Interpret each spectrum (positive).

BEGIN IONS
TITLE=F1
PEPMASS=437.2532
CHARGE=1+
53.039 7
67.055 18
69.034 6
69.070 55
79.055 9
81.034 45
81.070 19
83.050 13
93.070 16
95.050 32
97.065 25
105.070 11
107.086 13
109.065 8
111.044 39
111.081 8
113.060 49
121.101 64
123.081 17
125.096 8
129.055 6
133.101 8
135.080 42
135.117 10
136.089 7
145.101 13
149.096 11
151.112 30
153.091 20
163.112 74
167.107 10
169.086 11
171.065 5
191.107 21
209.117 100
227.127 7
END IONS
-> Ion formula C24H37O7+; adduct and structure open. Estimated probability 0.91. RT 4.9 min.
Fragment ions: 227.127 C12H19O4+; 209.117 C12H17O3+; 191.107 C12H15O2+; 171.065 C8H11O4+; 169.086 C9H13O3+; 167.107 C10H15O2+; 163.112 C11H15O+; 153.091 C9H13O2+; 151.112 C10H15O+; 149.096 C10H13O+; 145.101 C11H13+; 135.117 C10H15+; 135.080 C9H11O+; 133.101 C10H13+; 129.055 C6H9O3+; 125.096 C8H13O+; 123.081 C8H11O+; 121.101 C9H13+; 113.060 C6H9O2+; 111.081 C7H11O+; 111.044 C6H7O2+; 109.065 C7H9O+; 107.086 C8H11+; 105.070 C8H9+; 97.065 C6H9O+; 95.050 C6H7O+; 93.070 C7H9+; 83.050 C5H7O+; 81.070 C6H9+; 81.034 C5H5O+; 79.055 C6H7+; 69.070 C5H9+; 69.034 C4H5O+; 67.055 C5H7+; 53.039 C4H5+

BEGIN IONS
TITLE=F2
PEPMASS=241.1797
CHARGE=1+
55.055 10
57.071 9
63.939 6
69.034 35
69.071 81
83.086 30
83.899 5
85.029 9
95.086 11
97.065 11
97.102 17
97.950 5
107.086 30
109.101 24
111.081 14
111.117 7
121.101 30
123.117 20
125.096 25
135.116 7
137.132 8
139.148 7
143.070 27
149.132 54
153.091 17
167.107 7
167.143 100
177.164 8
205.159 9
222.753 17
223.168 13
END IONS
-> Ion formula C14H25O3+; adduct and structure open. Estimated probability 0.99. RT 4.9 min.
Fragment ions: 205.159 C14H21O+ (loss of 2 H2O); 177.164 C13H21+ (loss of CH2O2 + H2O); 167.143 C11H19O+ (loss of C3H6O2); 167.107 C10H15O2+ (loss of C4H10O); 153.091 C9H13O2+ (loss of C5H12O); 149.132 C11H17+ (loss of C3H8O3); 143.070 C7H11O3+ (loss of C7H14); 139.148 C10H19+ (loss of C4H6O3); 137.132 C10H17+ (loss of C4H8O3); 135.116 C10H15+ (loss of C4H10O3); 125.096 C8H13O+ (loss of C6H12O2); 123.117 C9H15+ (loss of C5H10O3); 121.101 C9H13+ (loss of C5H12O3); 111.117 C8H15+ (loss of C6H10O3); 111.081 C7H11O+ (loss of C7H14O2); 109.101 C8H13+ (loss of C6H12O3); 107.086 C8H11+ (loss of C6H14O3); 97.102 C7H13+ (loss of C7H12O3); 97.065 C6H9O+ (loss of C8H16O2); 95.086 C7H11+ (loss of C7H14O3); 85.029 C4H5O2+ (loss of C10H20O); 83.086 C6H11+ (loss of C8H14O3); 69.071 C5H9+ (loss of C9H16O3); 69.034 C4H5O+ (loss of C10H20O2); 57.071 C4H9+ (loss of C10H16O3); 55.055 C4H7+ (loss of C10H18O3)

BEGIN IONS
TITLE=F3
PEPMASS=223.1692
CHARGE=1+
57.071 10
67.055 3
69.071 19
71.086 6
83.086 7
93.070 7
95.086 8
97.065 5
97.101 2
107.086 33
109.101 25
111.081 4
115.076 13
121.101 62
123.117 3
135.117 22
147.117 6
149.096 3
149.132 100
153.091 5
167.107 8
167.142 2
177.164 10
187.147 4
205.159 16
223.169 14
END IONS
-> Ion formula C14H23O2+; adduct and structure open. Estimated probability 1.00. RT 4.9 min.
Fragment ions: 223.169 C14H23O2+ (precursor); 205.159 C14H21O+ (loss of H2O); 177.164 C13H21+ (loss of CH2O2); 167.107 C10H15O2+ (loss of C4H8); 153.091 C9H13O2+ (loss of C5H10); 149.132 C11H17+ (loss of C3H6O2); 147.117 C11H15+ (loss of C3H8O2); 135.117 C10H15+ (loss of C4H8O2); 121.101 C9H13+ (loss of C5H10O2); 115.076 C6H11O2+ (loss of C8H12); 109.101 C8H13+ (loss of C6H10O2); 107.086 C8H11+ (loss of C6H12O2); 97.065 C6H9O+ (loss of C8H14O); 95.086 C7H11+ (loss of C7H12O2); 93.070 C7H9+ (loss of C7H14O2); 83.086 C6H11+ (loss of C8H12O2); 71.086 C5H11+ (loss of C9H12O2); 69.071 C5H9+ (loss of C9H14O2); 57.071 C4H9+ (loss of C10H14O2)

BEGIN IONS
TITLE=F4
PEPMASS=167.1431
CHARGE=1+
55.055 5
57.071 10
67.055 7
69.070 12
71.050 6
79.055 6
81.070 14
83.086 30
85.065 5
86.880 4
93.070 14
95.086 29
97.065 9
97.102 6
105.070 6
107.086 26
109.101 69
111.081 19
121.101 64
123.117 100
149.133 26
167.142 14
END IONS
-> Ion formula C11H19O+; adduct and structure open. Estimated probability 1.00. RT 4.9 min.
Fragment ions: 167.142 C11H19O+ (precursor); 149.133 C11H17+ (loss of H2O); 123.117 C9H15+ (loss of C2H4O); 121.101 C9H13+ (loss of C2H6O); 111.081 C7H11O+ (loss of C4H8); 109.101 C8H13+ (loss of C3H6O); 107.086 C8H11+ (loss of C3H8O); 105.070 C8H9+ (loss of C3H10O); 97.102 C7H13+ (loss of C4H6O); 97.065 C6H9O+ (loss of C5H10); 95.086 C7H11+ (loss of C4H8O); 93.070 C7H9+ (loss of C4H10O); 85.065 C5H9O+ (loss of C6H10); 83.086 C6H11+ (loss of C5H8O); 81.070 C6H9+ (loss of C5H10O); 79.055 C6H7+ (loss of C5H12O); 71.050 C4H7O+ (loss of C7H12); 69.070 C5H9+ (loss of C6H10O); 67.055 C5H7+ (loss of C6H12O); 57.071 C4H9+ (loss of C7H10O); 55.055 C4H7+ (loss of C7H12O)

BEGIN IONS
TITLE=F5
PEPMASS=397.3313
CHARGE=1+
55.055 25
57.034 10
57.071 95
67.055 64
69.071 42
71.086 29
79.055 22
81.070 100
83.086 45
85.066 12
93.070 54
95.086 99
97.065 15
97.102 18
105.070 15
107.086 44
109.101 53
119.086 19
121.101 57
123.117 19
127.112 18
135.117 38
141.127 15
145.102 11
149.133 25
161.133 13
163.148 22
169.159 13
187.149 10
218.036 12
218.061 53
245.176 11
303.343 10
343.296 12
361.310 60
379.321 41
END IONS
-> Ion formula C24H45O4+; adduct and structure open. Estimated probability 0.97. RT 5.1 min.
Fragment ions: 379.321 C24H43O3+ (loss of H2O); 361.310 C24H41O2+ (loss of 2 H2O); 245.176 C13H25O4+ (loss of C11H20); 187.149 C14H19+; 169.159 C11H21O+; 163.148 C12H19+; 161.133 C12H17+; 149.133 C11H17+; 145.102 C11H13+; 141.127 C9H17O+; 135.117 C10H15+; 127.112 C8H15O+; 123.117 C9H15+; 121.101 C9H13+; 119.086 C9H11+; 109.101 C8H13+; 107.086 C8H11+; 105.070 C8H9+; 97.102 C7H13+; 97.065 C6H9O+; 95.086 C7H11+; 93.070 C7H9+; 85.066 C5H9O+; 83.086 C6H11+; 81.070 C6H9+; 79.055 C6H7+; 71.086 C5H11+; 69.071 C5H9+; 67.055 C5H7+; 57.071 C4H9+; 57.034 C3H5O+; 55.055 C4H7+

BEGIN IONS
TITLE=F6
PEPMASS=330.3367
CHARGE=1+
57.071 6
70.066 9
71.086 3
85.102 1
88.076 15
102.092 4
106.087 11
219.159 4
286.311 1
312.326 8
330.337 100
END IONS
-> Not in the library, but it fragments like Lauryldiethanolamine (CCCCCCCCCCCCN(CCO)CCO) offset by +56.0626 = +C4H8. Formula C20H43NO2, [M+H]+. Suggests C4H8 more (longer chain). The scaffold is a hypothesis. RT 5.1 min.
Fragment ions: 330.337 C20H44NO2+ (precursor); 312.326 C20H42NO+ (loss of H2O); 286.311 C18H40NO+ (loss of C2H4O); 106.087 C4H12NO2+; 102.092 C5H12NO+; 88.076 C4H10NO+; 85.102 C6H13+; 71.086 C5H11+; 70.066 C4H8N+; 57.071 C4H9+

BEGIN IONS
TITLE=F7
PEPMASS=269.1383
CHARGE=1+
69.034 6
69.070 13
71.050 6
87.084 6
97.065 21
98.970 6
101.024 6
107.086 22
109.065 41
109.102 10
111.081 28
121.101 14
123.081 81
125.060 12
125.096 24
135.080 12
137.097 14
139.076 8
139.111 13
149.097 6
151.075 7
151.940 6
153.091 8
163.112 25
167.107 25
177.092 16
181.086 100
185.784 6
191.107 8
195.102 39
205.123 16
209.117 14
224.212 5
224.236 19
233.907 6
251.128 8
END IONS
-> Ion formula C14H21O5+; adduct and structure open. Estimated probability 0.99. RT 5.1 min.
Fragment ions: 251.128 C14H19O4+ (loss of H2O); 209.117 C12H17O3+ (loss of C2H4O2); 205.123 C13H17O2+ (loss of CH2O2 + H2O); 195.102 C11H15O3+ (loss of C3H6O2); 191.107 C12H15O2+ (loss of C2H6O3); 181.086 C10H13O3+ (loss of C4H8O2); 177.092 C11H13O2+ (loss of C3H8O3); 167.107 C10H15O2+ (loss of C4H6O3); 163.112 C11H15O+ (loss of C3H6O4); 153.091 C9H13O2+ (loss of C5H8O3); 151.075 C9H11O2+ (loss of C5H10O3); 149.097 C10H13O+ (loss of C4H8O4); 139.111 C9H15O+ (loss of C5H6O4); 139.076 C8H11O2+ (loss of C6H10O3); 137.097 C9H13O+ (loss of C5H8O4); 135.080 C9H11O+ (loss of C5H10O4); 125.096 C8H13O+ (loss of C6H8O4); 125.060 C7H9O2+ (loss of C7H12O3); 123.081 C8H11O+ (loss of C6H10O4); 121.101 C9H13+ (loss of C5H8O5); 111.081 C7H11O+ (loss of C7H10O4); 109.102 C8H13+ (loss of C6H8O5); 109.065 C7H9O+ (loss of C7H12O4); 107.086 C8H11+ (loss of C6H10O5); 101.024 C4H5O3+ (loss of C10H16O2); 97.065 C6H9O+ (loss of C8H12O4); 71.050 C4H7O+ (loss of C10H14O4); 69.070 C5H9+; 69.034 C4H5O+

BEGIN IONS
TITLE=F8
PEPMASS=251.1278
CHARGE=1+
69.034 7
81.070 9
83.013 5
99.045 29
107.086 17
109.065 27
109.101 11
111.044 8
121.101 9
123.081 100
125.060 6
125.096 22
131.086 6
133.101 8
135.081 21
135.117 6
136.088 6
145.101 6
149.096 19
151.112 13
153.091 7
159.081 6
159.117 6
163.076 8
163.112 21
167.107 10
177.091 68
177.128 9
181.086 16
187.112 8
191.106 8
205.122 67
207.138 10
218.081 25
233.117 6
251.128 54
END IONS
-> Level 3: related to the [M+H]+ ion of 1,2-Dihydro-alpha-santonin, CC1=C2C3OC(=O)C(C)C3CCC2(C)CCC1=O, with +O -CH2 (+1.9793 Da). Likely C14H18O4, observed as [M+H]+. The link is tentative. RT 5.1 min.
Fragment ions: 251.128 C14H19O4+ (precursor); 233.117 C14H17O3+ (loss of H2O); 207.138 C13H19O2+ (loss of CO2); 205.122 C13H17O2+ (loss of CH2O2); 191.106 C12H15O2+ (loss of C2H4O2); 187.112 C13H15O+ (loss of CH2O2 + H2O); 177.128 C12H17O+ (loss of C2H2O3); 177.091 C11H13O2+ (loss of C3H6O2); 167.107 C10H15O2+ (loss of C4H4O2); 163.112 C11H15O+ (loss of C3H4O3); 163.076 C10H11O2+ (loss of C4H8O2); 159.117 C12H15+ (loss of C2H4O4); 159.081 C11H11O+ (loss of C3H8O3); 153.091 C9H13O2+ (loss of C5H6O2); 151.112 C10H15O+ (loss of C4H4O3); 149.096 C10H13O+ (loss of C4H6O3); 145.101 C11H13+ (loss of C3H6O4); 135.117 C10H15+ (loss of C4H4O4); 135.081 C9H11O+ (loss of C5H8O3); 133.101 C10H13+ (loss of C4H6O4); 131.086 C10H11+ (loss of C4H8O4); 125.060 C7H9O2+ (loss of C7H10O2); 123.081 C8H11O+ (loss of C6H8O3); 121.101 C9H13+ (loss of C5H6O4); 111.044 C6H7O2+ (loss of C8H12O2); 109.101 C8H13+ (loss of C6H6O4); 109.065 C7H9O+ (loss of C7H10O3); 107.086 C8H11+ (loss of C6H8O4); 99.045 C5H7O2+ (loss of C9H12O2); 81.070 C6H9+ (loss of C8H10O4); 69.034 C4H5O+ (loss of C10H14O3)

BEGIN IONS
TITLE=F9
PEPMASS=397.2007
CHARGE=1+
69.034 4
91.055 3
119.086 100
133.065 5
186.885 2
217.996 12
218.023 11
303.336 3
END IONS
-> Ion formula C24H29O5+; adduct and structure open. Estimated probability 0.96. RT 5.2 min.
Fragment ions: 133.065 C9H9O+; 119.086 C9H11+
Structure candidates for C24H30O6 [M+H-H2O]+, most likely first: 21% Dimethyldibenzylidene sorbitol, Cc1ccc(C2OC3COC(c4ccc(C)c(C)c4)OC3C(C(O)CO)O2)cc1C; 7% Cc1ccc(C)c(C2OC3COC(c4cc(C)ccc4C)OC3C(C(O)CO)O2)c1; 72% none of these

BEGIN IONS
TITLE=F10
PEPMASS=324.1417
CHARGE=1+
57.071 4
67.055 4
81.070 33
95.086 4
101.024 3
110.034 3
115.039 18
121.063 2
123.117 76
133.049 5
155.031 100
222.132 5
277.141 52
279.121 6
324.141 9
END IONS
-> C14H23NNaO6+; most likely C14H23NO6 as [M+Na]+. No structure assigned. Class: Fatty Acyls. Estimated probability 0.96. RT 5.2 min.
Fragment ions: 324.141 C14H23NNaO6+ (precursor); 279.121 C13H20NaO5+ (loss of CH3NO); 155.031 C5H8NaO4+ (loss of C9H15NO2); 133.049 C5H9O4+ (loss of C9H14NNaO2); 123.117 C9H15+; 115.039 C5H7O3+; 81.070 C6H9+; 57.071 C4H9+

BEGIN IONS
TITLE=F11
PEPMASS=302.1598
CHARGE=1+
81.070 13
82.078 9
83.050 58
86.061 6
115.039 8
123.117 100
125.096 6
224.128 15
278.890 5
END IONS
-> Tentative composition C14H24NO6+. Estimated probability 0.57. RT 5.2 min.
Fragment ions: 224.128 C12H18NO3+ (loss of C2H6O3); 125.096 C8H13O+ (loss of C6H11NO5); 123.117 C9H15+ (loss of C5H9NO6); 115.039 C5H7O3+ (loss of C9H17NO3); 86.061 C4H8NO+; 83.050 C5H7O+; 81.070 C6H9+

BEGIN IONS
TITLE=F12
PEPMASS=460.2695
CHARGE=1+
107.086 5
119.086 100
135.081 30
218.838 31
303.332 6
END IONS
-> Ion formula C26H38NO6+; adduct and structure open. Estimated probability 0.94. RT 5.3 min.
Fragment ions: 135.081 C9H11O+; 119.086 C9H11+; 107.086 C8H11+
Structure candidates for C26H34O6 [M+NH4]+, most likely first: 12% CC(C)(CCCOc1ccc(OCCCC(C)(C)C(=O)O)c(-c2ccccc2)c1)C(=O)O; 88% none of these

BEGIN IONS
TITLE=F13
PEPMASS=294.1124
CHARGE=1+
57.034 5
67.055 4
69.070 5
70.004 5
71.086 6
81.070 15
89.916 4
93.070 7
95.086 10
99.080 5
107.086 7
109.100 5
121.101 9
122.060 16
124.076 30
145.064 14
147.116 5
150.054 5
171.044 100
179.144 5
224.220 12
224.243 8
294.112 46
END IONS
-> C18H16NO3+; most likely C18H15NO3 as [M+H]+. No structure assigned. Class: Naphthalenes. Estimated probability 0.99. RT 5.4 min.
Fragment ions: 294.112 C18H16NO3+ (precursor); 171.044 C11H7O2+ (loss of C7H9NO); 145.064 C10H9O+ (loss of C8H7NO2); 124.076 C7H10NO+ (loss of C11H6O2); 122.060 C7H8NO+ (loss of C11H8O2); 107.086 C8H11+ (loss of C10H5NO3); 93.070 C7H9+; 81.070 C6H9+; 69.070 C5H9+; 67.055 C5H7+; 57.034 C3H5O+
Structure candidates for C18H15NO3 [M+H]+, most likely first: 46% 3-hydroxy-N-(4-methoxyphenyl)naphthalene-2-carboxamide, COc1ccc(NC(=O)c2cc3ccccc3cc2O)cc1; 54% none of these

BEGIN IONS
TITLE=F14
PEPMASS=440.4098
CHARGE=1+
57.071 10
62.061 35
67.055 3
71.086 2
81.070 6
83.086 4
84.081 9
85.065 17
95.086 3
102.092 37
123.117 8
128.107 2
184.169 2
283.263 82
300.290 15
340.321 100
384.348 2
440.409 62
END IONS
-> C27H54NO3+; most likely C27H53NO3 as [M+H]+. No structure assigned. Class: Fatty Acyls. Estimated probability 0.98. RT 5.5 min.
Fragment ions: 440.409 C27H54NO3+ (precursor); 340.321 C21H42NO2+ (loss of C6H12O); 300.290 C18H38NO2+ (loss of C9H16O); 283.263 C18H35O2+ (loss of C9H19NO); 123.117 C9H15+; 102.092 C5H12NO+; 85.065 C5H9O+; 84.081 C5H10N+; 83.086 C6H11+; 81.070 C6H9+; 62.061 C2H8NO+; 57.071 C4H9+
Structure candidates for C27H53NO3 [M+H]+, most likely first: 20% CCCCCCCCCCCCCCCC(=O)OCCN1C(C)(C)CC(O)CC1(C)C (in silico); 80% none of these

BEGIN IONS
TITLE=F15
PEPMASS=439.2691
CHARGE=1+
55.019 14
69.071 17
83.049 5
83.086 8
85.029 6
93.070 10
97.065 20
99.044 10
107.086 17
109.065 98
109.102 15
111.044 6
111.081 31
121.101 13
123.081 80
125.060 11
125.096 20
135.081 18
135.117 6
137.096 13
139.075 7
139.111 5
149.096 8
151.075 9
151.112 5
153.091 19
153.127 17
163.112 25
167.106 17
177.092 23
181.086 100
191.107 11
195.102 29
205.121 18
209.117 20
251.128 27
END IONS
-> Ion formula C24H39O7+; adduct and structure open. Estimated probability 1.00. RT 5.6 min.
Fragment ions: 251.128 C14H19O4+ (loss of C10H20O3); 209.117 C12H17O3+; 195.102 C11H15O3+; 191.107 C12H15O2+; 181.086 C10H13O3+; 177.092 C11H13O2+; 167.106 C10H15O2+; 163.112 C11H15O+; 153.127 C10H17O+; 153.091 C9H13O2+; 151.112 C10H15O+; 151.075 C9H11O2+; 149.096 C10H13O+; 139.111 C9H15O+; 139.075 C8H11O2+; 137.096 C9H13O+; 135.117 C10H15+; 135.081 C9H11O+; 125.096 C8H13O+; 125.060 C7H9O2+; 123.081 C8H11O+; 121.101 C9H13+; 111.081 C7H11O+; 111.044 C6H7O2+; 109.102 C8H13+; 109.065 C7H9O+; 107.086 C8H11+; 99.044 C5H7O2+; 97.065 C6H9O+; 93.070 C7H9+; 85.029 C4H5O2+; 83.086 C6H11+; 83.049 C5H7O+; 69.071 C5H9+; 55.019 C3H3O+

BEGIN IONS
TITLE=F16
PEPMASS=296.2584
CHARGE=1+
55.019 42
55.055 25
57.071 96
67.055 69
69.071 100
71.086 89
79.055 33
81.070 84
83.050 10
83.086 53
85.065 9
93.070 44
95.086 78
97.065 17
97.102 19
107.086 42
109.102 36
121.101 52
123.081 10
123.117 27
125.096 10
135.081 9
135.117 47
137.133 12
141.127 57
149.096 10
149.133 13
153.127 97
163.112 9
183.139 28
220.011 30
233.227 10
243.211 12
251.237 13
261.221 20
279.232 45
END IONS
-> Ion formula C18H34NO2+; adduct and structure open. Estimated probability 1.00. RT 5.6 min.
Fragment ions: 279.232 C18H31O2+ (loss of NH3); 251.237 C17H31O+ (loss of CH3NO); 243.211 C18H27+ (loss of 2 H2O + NH3); 233.227 C17H29+ (loss of CH5NO2); 183.139 C11H19O2+ (loss of C7H15N); 153.127 C10H17O+ (loss of C8H17NO); 149.133 C11H17+ (loss of C7H17NO2); 149.096 C10H13O+ (loss of C8H21NO); 141.127 C9H17O+ (loss of C9H17NO); 137.133 C10H17+ (loss of C8H17NO2); 135.117 C10H15+ (loss of C8H19NO2); 135.081 C9H11O+ (loss of C9H23NO); 125.096 C8H13O+ (loss of C10H21NO); 123.117 C9H15+ (loss of C9H19NO2); 123.081 C8H11O+ (loss of C10H23NO); 121.101 C9H13+ (loss of C9H21NO2); 109.102 C8H13+ (loss of C10H21NO2); 107.086 C8H11+ (loss of C10H23NO2); 97.102 C7H13+ (loss of C11H21NO2); 97.065 C6H9O+ (loss of C12H25NO); 95.086 C7H11+; 93.070 C7H9+; 85.065 C5H9O+; 83.086 C6H11+; 83.050 C5H7O+; 81.070 C6H9+; 79.055 C6H7+; 71.086 C5H11+; 69.071 C5H9+; 67.055 C5H7+; 57.071 C4H9+; 55.055 C4H7+; 55.019 C3H3O+

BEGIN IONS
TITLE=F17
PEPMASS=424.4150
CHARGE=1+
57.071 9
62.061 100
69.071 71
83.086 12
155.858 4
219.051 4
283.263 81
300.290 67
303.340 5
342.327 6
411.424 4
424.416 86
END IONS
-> C27H54NO2+; most likely C27H53NO2 as [M+H]+. No structure assigned. Class: Fatty Acyls. Estimated probability 0.95. RT 5.7 min.
Fragment ions: 424.416 C27H54NO2+ (precursor); 300.290 C18H38NO2+ (loss of C9H16); 283.263 C18H35O2+ (loss of C9H19N); 83.086 C6H11+; 69.071 C5H9+; 62.061 C2H8NO+; 57.071 C4H9+
Structure candidates for C27H53NO2 [M+H]+, most likely first: 19% CCCCCCCCCCCCCCCC(=O)OCCN1C(C)(C)CCCC1(C)C (in silico); 81% none of these

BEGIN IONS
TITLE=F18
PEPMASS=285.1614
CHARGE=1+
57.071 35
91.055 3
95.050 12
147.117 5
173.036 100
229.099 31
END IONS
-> C15H26O3P+; most likely C15H25O3P as [M+H]+. No structure assigned. Class: Benzene and substituted derivatives. Estimated probability 0.98. RT 5.7 min.
Fragment ions: 229.099 C11H18O3P+ (loss of C4H8); 173.036 C7H10O3P+ (loss of C8H16); 147.117 C11H15+ (loss of C4H11O3P); 57.071 C4H9+
Structure candidates for C15H25O3P [M+H]+, most likely first: 32% (2,4-ditert-butylphenoxy)-methylphosphinic acid, CC(C)(C)c1ccc(OP(C)(=O)O)c(C(C)(C)C)c1; 18% (2,4-ditert-butylphenyl) methyl hydrogen phosphite, COP(O)Oc1ccc(C(C)(C)C)cc1C(C)(C)C; 50% none of these

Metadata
Listed for the study as a whole: Botrytis cinerea, Bacillus subtilis
MS platform: Q Exactive HF
Study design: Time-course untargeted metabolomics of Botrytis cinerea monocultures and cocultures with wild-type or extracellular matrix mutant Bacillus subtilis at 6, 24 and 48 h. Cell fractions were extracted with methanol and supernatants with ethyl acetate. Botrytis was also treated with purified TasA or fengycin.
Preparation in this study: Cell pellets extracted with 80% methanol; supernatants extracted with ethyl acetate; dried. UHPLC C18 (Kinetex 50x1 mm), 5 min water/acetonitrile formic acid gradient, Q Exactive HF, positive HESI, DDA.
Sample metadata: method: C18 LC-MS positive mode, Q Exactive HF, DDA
Title: Botrytis-Bacillus - Interaction
